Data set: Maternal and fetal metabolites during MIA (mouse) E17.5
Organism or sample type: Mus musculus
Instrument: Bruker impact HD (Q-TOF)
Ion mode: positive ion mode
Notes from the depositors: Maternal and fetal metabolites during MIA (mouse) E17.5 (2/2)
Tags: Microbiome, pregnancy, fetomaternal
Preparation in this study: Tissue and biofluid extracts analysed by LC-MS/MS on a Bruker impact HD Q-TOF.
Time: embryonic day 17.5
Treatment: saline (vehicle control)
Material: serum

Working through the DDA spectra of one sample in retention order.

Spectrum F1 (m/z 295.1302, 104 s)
>20% | 120.082 [C8H10N+], 166.086 [C9H12NO2+], 295.130 [precursor]
5-20% | 104.060, 187.031, 196.028, 215.205, 245.004, 250.013, 254.142
Ion C14H19N2O5+, likely [M+H]+ of C14H18N2O5; structure open. Likely class: Carboxylic acids and derivatives.
Structure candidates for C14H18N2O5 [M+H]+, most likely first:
- Glutamylphenylalanine, NC(CCC(=O)NC(Cc1ccccc1)C(=O)O)C(=O)O: 0.35
- none of these: 0.65

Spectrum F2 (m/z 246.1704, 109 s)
>20% | 85.029 [C4H5O2+], 187.102, 246.169 [precursor]
5-20% | 85.063, 98.031, 115.075 [C6H11O2+], 169.119, 186.996, 189.041, 192.990
The ion is C12H24NO4+.

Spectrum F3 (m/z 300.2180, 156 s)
>20% | 128.070 [C6H10NO2+], 300.217 [precursor]
5-20% | 129.075, 142.087 [C7H12NO2+], 188.091 [C8H14NO4+], 254.212 [C15H28NO2+ (CH2O2 lost)]
<5% | 82.066 [C5H8N+], 189.098, 268.033, 287.036
Ion C16H30NO4+, likely [M+H]+ of C16H29NO4; structure open.
Structure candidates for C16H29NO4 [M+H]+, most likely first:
- 4-(2-ethylhexoxy)-4-oxo-2-pyrrolidin-1-ylbutanoic acid, CCCCC(CC)COC(=O)CC(C(=O)O)N1CCCC1: 0.22
- CCCCC(CC)COC(=O)CCN1CCCC1C(=O)O (in silico): 0.08
- none of these: 0.70

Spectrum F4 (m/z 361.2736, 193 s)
>20% | 343.262 [C23H35O2+ (H2O lost)]
5-20% | 137.130, 147.120, 159.113, 249.187, 307.236, 325.259, 326.257, 344.271, 357.142
The ion is C23H37O3+.

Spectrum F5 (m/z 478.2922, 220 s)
>20% | 337.272 [C21H37O3+]
5-20% | 123.119, 179.145, 188.889, 306.271, 337.218, 338.276, 338.290, 339.282, 478.292 [precursor]
Level 3: LPE 18:2 | C23H44NO7P | [M+H]+.

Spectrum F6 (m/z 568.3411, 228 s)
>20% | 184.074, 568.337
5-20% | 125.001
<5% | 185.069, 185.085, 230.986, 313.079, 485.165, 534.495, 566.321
The ion is C30H51NO7P+.

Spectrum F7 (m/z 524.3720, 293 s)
>20% | 184.074 [C5H15NO4P+], 524.372 [precursor]
5-20% | 185.077
<5% | 86.096, 125.000 [C2H6O4P+], 506.363
The ion is C26H55NO7P+.

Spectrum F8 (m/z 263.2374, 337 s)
>20% | 263.236 [precursor]
5-20% | 95.087 [C7H11+], 111.114, 123.117 [C9H15+], 138.139, 151.149 [C11H19+], 165.164 [C12H21+ (C6H10O lost)], 205.203, 245.229, 246.232
The ion is C18H31O+.

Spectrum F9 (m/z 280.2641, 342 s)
>20% | 263.237 [C18H31O+ (NH3 lost)], 280.265 [precursor]
5-20% | 81.069 [C6H9+], 95.086 [C7H11+], 109.102 [C8H13+], 114.092 [C6H12NO+], 123.117 [C9H15+], 147.118, 245.228 [C18H29+ (H2O + NH3 lost)], 264.238
The ion is C18H34NO+.

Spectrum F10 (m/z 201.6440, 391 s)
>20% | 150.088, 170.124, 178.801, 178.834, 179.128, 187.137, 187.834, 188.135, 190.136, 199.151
Unknown.

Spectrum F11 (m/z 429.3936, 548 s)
>20% | 109.101 [C8H13+], 127.112 [C8H15O+], 393.371 [C26H49O2+ (2 H2O lost)], 411.389, 427.305
5-20% | 280.860, 354.339, 394.370, 400.300, 420.760
The ion is C26H53O4+.

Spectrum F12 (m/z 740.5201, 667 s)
>20% | 599.501 [C39H67O4+], 600.501 [C38H66NO4+], 740.526 [precursor]
5-20% | 119.088, 157.110, 313.271, 331.278, 601.496 [C35H70O5P+], 737.486, 738.428
[M+H]+ of PE 36:4, C41H74NO8P (rule-based lipid annotation).

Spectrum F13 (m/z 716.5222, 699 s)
>20% | 575.504 [C37H67O4+], 576.508, 716.515 [precursor]
5-20% | 306.286, 576.424
<5% | 282.270, 286.826, 317.717, 422.732, 577.511
Level 3: PE 34:2 | C39H74NO8P | [M+H]+.
